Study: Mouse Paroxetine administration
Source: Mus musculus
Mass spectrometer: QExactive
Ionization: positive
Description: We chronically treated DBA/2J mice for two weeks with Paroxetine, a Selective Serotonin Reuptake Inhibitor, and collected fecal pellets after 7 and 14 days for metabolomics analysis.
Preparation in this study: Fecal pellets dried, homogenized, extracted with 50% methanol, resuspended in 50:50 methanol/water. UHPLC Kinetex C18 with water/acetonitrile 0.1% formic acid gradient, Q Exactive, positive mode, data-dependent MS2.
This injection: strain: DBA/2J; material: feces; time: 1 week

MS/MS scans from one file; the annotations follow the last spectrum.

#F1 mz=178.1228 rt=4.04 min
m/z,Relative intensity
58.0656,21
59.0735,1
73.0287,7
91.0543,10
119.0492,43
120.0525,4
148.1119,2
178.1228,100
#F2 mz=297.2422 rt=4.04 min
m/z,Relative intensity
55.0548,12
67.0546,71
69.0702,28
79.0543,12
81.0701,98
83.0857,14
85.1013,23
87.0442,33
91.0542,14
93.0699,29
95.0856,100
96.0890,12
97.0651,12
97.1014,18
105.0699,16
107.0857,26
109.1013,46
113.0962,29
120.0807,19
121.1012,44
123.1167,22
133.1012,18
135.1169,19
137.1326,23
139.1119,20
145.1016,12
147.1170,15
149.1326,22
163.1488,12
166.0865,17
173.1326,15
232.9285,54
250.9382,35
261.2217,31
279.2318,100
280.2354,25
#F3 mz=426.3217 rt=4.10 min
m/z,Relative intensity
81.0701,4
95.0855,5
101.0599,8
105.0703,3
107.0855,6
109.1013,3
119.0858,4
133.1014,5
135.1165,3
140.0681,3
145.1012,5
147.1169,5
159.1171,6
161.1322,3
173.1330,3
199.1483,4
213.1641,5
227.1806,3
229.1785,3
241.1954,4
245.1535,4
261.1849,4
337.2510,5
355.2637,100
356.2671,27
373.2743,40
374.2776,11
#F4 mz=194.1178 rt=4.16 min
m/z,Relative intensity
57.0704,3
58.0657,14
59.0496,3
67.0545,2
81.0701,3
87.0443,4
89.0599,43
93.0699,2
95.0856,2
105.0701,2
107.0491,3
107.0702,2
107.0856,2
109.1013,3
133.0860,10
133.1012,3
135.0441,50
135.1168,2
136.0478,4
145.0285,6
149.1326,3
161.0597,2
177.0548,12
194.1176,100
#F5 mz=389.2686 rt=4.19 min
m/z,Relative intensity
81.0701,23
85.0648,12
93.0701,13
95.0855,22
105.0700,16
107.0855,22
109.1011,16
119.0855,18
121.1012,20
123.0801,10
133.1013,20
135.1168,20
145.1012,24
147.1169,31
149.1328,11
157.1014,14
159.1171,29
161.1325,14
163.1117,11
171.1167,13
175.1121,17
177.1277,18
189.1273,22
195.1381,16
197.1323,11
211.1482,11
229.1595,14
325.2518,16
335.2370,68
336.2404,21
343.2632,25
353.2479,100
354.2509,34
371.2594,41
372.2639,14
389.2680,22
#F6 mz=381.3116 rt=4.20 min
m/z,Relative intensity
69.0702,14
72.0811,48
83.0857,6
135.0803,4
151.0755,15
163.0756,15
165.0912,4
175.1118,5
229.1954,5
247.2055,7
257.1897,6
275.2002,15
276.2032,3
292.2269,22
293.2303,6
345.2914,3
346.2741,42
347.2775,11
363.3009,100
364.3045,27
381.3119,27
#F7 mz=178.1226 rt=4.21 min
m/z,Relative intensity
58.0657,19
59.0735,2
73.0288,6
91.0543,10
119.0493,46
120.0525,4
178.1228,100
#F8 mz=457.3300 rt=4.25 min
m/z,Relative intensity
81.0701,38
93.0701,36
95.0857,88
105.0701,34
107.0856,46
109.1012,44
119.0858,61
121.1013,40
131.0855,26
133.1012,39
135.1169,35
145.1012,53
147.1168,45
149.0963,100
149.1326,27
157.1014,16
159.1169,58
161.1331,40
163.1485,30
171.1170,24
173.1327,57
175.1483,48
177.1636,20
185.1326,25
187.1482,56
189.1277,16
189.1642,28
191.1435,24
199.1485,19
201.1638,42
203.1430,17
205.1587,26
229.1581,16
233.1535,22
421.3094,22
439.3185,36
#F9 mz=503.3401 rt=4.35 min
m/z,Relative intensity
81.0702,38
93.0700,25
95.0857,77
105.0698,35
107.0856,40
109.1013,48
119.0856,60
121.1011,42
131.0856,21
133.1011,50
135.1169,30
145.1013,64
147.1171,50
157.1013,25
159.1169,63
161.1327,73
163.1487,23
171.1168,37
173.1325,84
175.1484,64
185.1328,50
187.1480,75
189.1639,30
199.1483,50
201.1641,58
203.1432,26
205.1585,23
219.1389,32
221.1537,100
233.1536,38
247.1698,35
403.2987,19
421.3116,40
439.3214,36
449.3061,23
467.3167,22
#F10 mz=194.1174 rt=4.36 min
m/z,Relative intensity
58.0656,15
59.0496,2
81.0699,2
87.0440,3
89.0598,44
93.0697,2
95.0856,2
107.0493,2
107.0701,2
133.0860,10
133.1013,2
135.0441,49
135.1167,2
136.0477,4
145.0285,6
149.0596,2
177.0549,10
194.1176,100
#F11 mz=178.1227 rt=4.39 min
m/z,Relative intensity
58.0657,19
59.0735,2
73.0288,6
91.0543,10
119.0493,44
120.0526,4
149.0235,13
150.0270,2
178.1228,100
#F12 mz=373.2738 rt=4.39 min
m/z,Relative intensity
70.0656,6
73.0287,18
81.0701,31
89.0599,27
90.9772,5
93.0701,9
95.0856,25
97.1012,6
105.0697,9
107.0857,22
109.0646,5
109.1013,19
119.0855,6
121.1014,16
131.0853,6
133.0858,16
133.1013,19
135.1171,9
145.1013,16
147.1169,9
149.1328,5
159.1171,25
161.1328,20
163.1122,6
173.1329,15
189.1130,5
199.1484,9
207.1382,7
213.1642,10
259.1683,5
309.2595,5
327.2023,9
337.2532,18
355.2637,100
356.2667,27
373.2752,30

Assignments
F1 (178.1228): The ion is C11H16NO+.
Annotated peaks: 58.0656 = C3H8N+ (C8H8O lost); 91.0543 = C7H7+ (C4H9NO lost); 119.0492 = C8H7O+ (C3H9N lost); 148.1119 = C10H14N+ (CH2O lost); 178.1228 = precursor
Possible structures for C11H16NO [M]+ (probability): (3-formylphenyl)methyl-trimethylazanium, C[N+](C)(C)Cc1cccc(C=O)c1: 34%; (2-formylphenyl)methyl-trimethylazanium, C[N+](C)(C)Cc1ccccc1C=O: 27%; trimethyl(phenacyl)azanium, C[N+](C)(C)CC(=O)c1ccccc1: 16%; (4-formylphenyl)methyl-trimethylazanium, C[N+](C)(C)Cc1ccc(C=O)cc1: 4%; not listed: 19%
F2 (297.2422): C18H32O3, [M+H]+: FA 18:2;O or an isomer (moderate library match). The places of the oxygens and of any double bond are not determined.
Annotated peaks: 55.0548 = C4H7+; 67.0546 = C5H7+; 69.0702 = C5H9+; 79.0543 = C6H7+; 81.0701 = C6H9+; 83.0857 = C6H11+; 85.1013 = C6H13+; 91.0542 = C7H7+; 93.0699 = C7H9+; 95.0856 = C7H11+; 97.0651 = C6H9O+; 97.1014 = C7H13+; 105.0699 = C8H9+ (C10H24O3 lost); 107.0857 = C8H11+ (C10H22O3 lost); 109.1013 = C8H13+ (C10H20O3 lost); 121.1012 = C9H13+ (C9H20O3 lost); 123.1167 = C9H15+ (C9H18O3 lost); 133.1012 = C10H13+ (C8H20O3 lost); 135.1169 = C10H15+ (C8H18O3 lost); 137.1326 = C10H17+ (C8H16O3 lost); 139.1119 = C9H15O+ (C9H18O2 lost); 145.1016 = C11H13+ (C7H20O3 lost); 147.1170 = C11H15+ (C7H18O3 lost); 149.1326 = C11H17+ (C7H16O3 lost); 163.1488 = C12H19+ (C6H14O3 lost); 261.2217 = C18H29O+ (2 H2O lost); 279.2318 = C18H31O2+ (H2O lost)
F3 (426.3217): [M+NH4]+ of cholic acid (C24H40O5); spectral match. CC(CCC(=O)O)C1CCC2C3C(O)CC4CC(O)CCC4(C)C3CC(O)C12C.
Annotated peaks: 81.0701 = C6H9+; 95.0855 = C7H11+; 101.0599 = C5H9O2+ (*C(C)CCC(=O)O); 105.0703 = C8H9+; 107.0855 = C8H11+; 119.0858 = C9H11+; 133.1014 = C10H13+; 135.1165 = C10H15+; 145.1012 = C11H13+; 147.1169 = C11H15+; 159.1171 = C12H15+; 161.1322 = C12H17+; 173.1330 = C13H17+; 199.1483 = C15H19+; 213.1641 = C16H21+; 227.1806 = C17H23+ (C7H21NO5 lost); 337.2510 = C24H33O+ (H11NO4 lost); 355.2637 = C24H35O2+ (H9NO3 lost); 373.2743 = C24H37O3+ (2 H2O + NH3 lost)
F4 (194.1178): The ion is C11H16NO2+.
Annotated peaks: 57.0704 = C4H9+ (C7H7NO2 lost); 58.0657 = C3H8N+ (C8H8O2 lost); 59.0496 = C3H7O+ (C8H9NO lost); 67.0545 = C5H7+ (C6H9NO2 lost); 81.0701 = C6H9+ (C5H7NO2 lost); 87.0443 = C4H7O2+ (C7H9N lost); 93.0699 = C7H9+ (C4H7NO2 lost); 107.0491 = C7H7O+ (C4H9NO lost); 107.0856 = C8H11+ (C3H5NO2 lost); 109.1013 = C8H13+ (C3H3NO2 lost); 133.1012 = C10H13+ (CH3NO2 lost); 135.0441 = C8H7O2+ (C3H9N lost); 135.1168 = C10H15+ (CHNO2 lost); 194.1176 = precursor
Possible structures for C11H16NO2 [M]+ (probability): (4-carboxyphenyl)methyl-trimethylazanium, C[N+](C)(C)Cc1ccc(C(=O)O)cc1: 15%; not listed: 85%
F5 (389.2686): The ion is C24H37O4+.
Annotated peaks: 81.0701 = C6H9+; 85.0648 = C5H9O+; 93.0701 = C7H9+; 95.0855 = C7H11+; 105.0700 = C8H9+; 107.0855 = C8H11+; 109.1011 = C8H13+; 119.0855 = C9H11+; 121.1012 = C9H13+; 123.0801 = C8H11O+; 133.1013 = C10H13+; 135.1168 = C10H15+; 145.1012 = C11H13+; 147.1169 = C11H15+; 149.1328 = C11H17+; 157.1014 = C12H13+; 159.1171 = C12H15+; 161.1325 = C12H17+; 163.1117 = C11H15O+; 171.1167 = C13H15+; 175.1121 = C12H15O+; 177.1277 = C12H17O+; 189.1273 = C13H17O+; 195.1381 = C12H19O2+ (C12H18O2 lost); 197.1323 = C15H17+ (C9H20O4 lost); 211.1482 = C16H19+ (C8H18O4 lost); 229.1595 = C16H21O+ (C8H16O3 lost); 325.2518 = C23H33O+ (CH2O2 + H2O lost); 335.2370 = C24H31O+ (3 H2O lost); 343.2632 = C23H35O2+ (CH2O2 lost); 353.2479 = C24H33O2+ (2 H2O lost); 371.2594 = C24H35O3+ (H2O lost); 389.2680 = precursor
F6 (381.3116): Likely formula C22H40N2O3 ([M+H]+, ion C22H41N2O3+).
Annotated peaks: 69.0702 = C5H9+; 72.0811 = C4H10N+; 83.0857 = C6H11+; 135.0803 = C9H11O+; 151.0755 = C9H11O2+; 163.0756 = C10H11O2+; 175.1118 = C12H15O+; 247.2055 = C17H27O+ (C5H14N2O2 lost); 292.2269 = C18H30NO2+ (C4H11NO lost); 346.2741 = C22H36NO2+ (H2O + NH3 lost); 363.3009 = C22H39N2O2+ (H2O lost); 381.3119 = precursor
F7 (178.1226): The ion is C11H16NO+. Class: Benzene and substituted derivatives.
Annotated peaks: 58.0657 = C3H8N+ (C8H8O lost); 91.0543 = C7H7+ (C4H9NO lost); 119.0493 = C8H7O+ (C3H9N lost); 178.1228 = precursor
Possible structures for C11H16NO [M]+ (probability): (3-formylphenyl)methyl-trimethylazanium, C[N+](C)(C)Cc1cccc(C=O)c1: 34%; (2-formylphenyl)methyl-trimethylazanium, C[N+](C)(C)Cc1ccccc1C=O: 27%; trimethyl(phenacyl)azanium, C[N+](C)(C)CC(=O)c1ccccc1: 16%; (4-formylphenyl)methyl-trimethylazanium, C[N+](C)(C)Cc1ccc(C=O)cc1: 4%; not listed: 19%
F8 (457.3300): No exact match. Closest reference: Asiatic Acid, CC1CCC2(C(=O)O)CCC3(C)C(=CCC4C5(C)CC(O)C(O)C(C)(CO)C5CCC43C)C2C1C ([M+H-H2O]+ 471.3469), shifted by -14.0157 (-CH2). 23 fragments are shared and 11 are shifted. Ion formula C29H45O4+. The link is tentative.
Annotated peaks: 81.0701 = C6H9+; 93.0701 = C7H9+; 95.0857 = C7H11+; 105.0701 = C8H9+; 107.0856 = C8H11+; 109.1012 = C8H13+; 119.0858 = C9H11+; 121.1013 = C9H13+; 131.0855 = C10H11+; 133.1012 = C10H13+; 135.1169 = C10H15+; 145.1012 = C11H13+; 147.1168 = C11H15+; 149.1326 = C11H17+; 157.1014 = C12H13+; 159.1169 = C12H15+; 161.1331 = C12H17+; 163.1485 = C12H19+; 171.1170 = C13H15+; 173.1327 = C13H17+; 175.1483 = C13H19+; 177.1636 = C13H21+; 185.1326 = C14H17+; 187.1482 = C14H19+; 189.1642 = C14H21+; 191.1435 = C13H19O+; 199.1485 = C15H19+; 201.1638 = C15H21+; 205.1587 = C14H21O+; 233.1535 = C15H21O2+; 421.3094 = C29H41O2+ (2 H2O lost); 439.3185 = C29H43O3+ (H2O lost)
F9 (503.3401): C30H46O6, [M+H]+: ilexgeninA or an isomer (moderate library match). CC1CCC2(C(=O)O)CCC3(C)C(=CCC4C5(C)CCC(O)C(C)(C(=O)O)C5CCC43C)C2C1(C)O.
Annotated peaks: 81.0702 = C6H9+; 93.0700 = C7H9+; 95.0857 = C7H11+; 105.0698 = C8H9+; 107.0856 = C8H11+; 109.1013 = C8H13+; 119.0856 = C9H11+; 121.1011 = C9H13+; 131.0856 = C10H11+; 133.1011 = C10H13+; 135.1169 = C10H15+; 145.1013 = C11H13+; 147.1171 = C11H15+; 157.1013 = C12H13+; 159.1169 = C12H15+; 161.1327 = C12H17+; 163.1487 = C12H19+; 171.1168 = C13H15+; 173.1325 = C13H17+; 175.1484 = C13H19+; 185.1328 = C14H17+; 187.1480 = C14H19+; 189.1639 = C14H21+; 199.1483 = C15H19+; 201.1641 = C15H21+; 219.1389 = C14H19O2+; 221.1537 = C14H21O2+; 247.1698 = C16H23O2+; 421.3116 = C29H41O2+ (CH6O4 lost); 439.3214 = C29H43O3+ (CH2O2 + H2O lost); 467.3167 = C30H43O4+ (2 H2O lost)
F10 (194.1174): The ion is C11H16NO2+.
Annotated peaks: 58.0656 = C3H8N+ (C8H8O2 lost); 59.0496 = C3H7O+ (C8H9NO lost); 87.0440 = C4H7O2+ (C7H9N lost); 107.0493 = C7H7O+ (C4H9NO lost); 133.1013 = C10H13+ (CH3NO2 lost); 135.0441 = C8H7O2+ (C3H9N lost); 149.0596 = C9H9O2+ (C2H7N lost); 194.1176 = precursor
Possible structures for C11H16NO2 [M]+ (probability): (4-carboxyphenyl)methyl-trimethylazanium, C[N+](C)(C)Cc1ccc(C(=O)O)cc1: 15%; not listed: 85%
F11 (178.1227): The ion is C11H16NO+.
Annotated peaks: 58.0657 = C3H8N+ (C8H8O lost); 91.0543 = C7H7+ (C4H9NO lost); 119.0493 = C8H7O+ (C3H9N lost); 178.1228 = precursor
Possible structures for C11H16NO [M]+ (probability): (3-formylphenyl)methyl-trimethylazanium, C[N+](C)(C)Cc1cccc(C=O)c1: 34%; (2-formylphenyl)methyl-trimethylazanium, C[N+](C)(C)Cc1ccccc1C=O: 27%; trimethyl(phenacyl)azanium, C[N+](C)(C)CC(=O)c1ccccc1: 16%; (4-formylphenyl)methyl-trimethylazanium, C[N+](C)(C)Cc1ccc(C=O)cc1: 4%; not listed: 19%
F12 (373.2738): The ion is C24H37O3+. Class: Steroids and steroid derivatives.
Annotated peaks: 73.0287 = C3H5O2+; 81.0701 = C6H9+; 93.0701 = C7H9+; 95.0856 = C7H11+; 97.1012 = C7H13+; 105.0697 = C8H9+; 107.0857 = C8H11+; 109.0646 = C7H9O+; 109.1013 = C8H13+; 119.0855 = C9H11+; 121.1014 = C9H13+; 131.0853 = C10H11+; 133.1013 = C10H13+; 135.1171 = C10H15+; 145.1013 = C11H13+; 147.1169 = C11H15+; 149.1328 = C11H17+; 159.1171 = C12H15+; 161.1328 = C12H17+; 163.1122 = C11H15O+; 173.1329 = C13H17+; 199.1484 = C15H19+ (C9H18O3 lost); 207.1382 = C13H19O2+ (C11H18O lost); 213.1642 = C16H21+ (C8H16O3 lost); 259.1683 = C17H23O2+ (C7H14O lost); 309.2595 = C23H33+ (CH2O2 + H2O lost); 337.2532 = C24H33O+ (2 H2O lost); 355.2637 = C24H35O2+ (H2O lost); 373.2752 = precursor
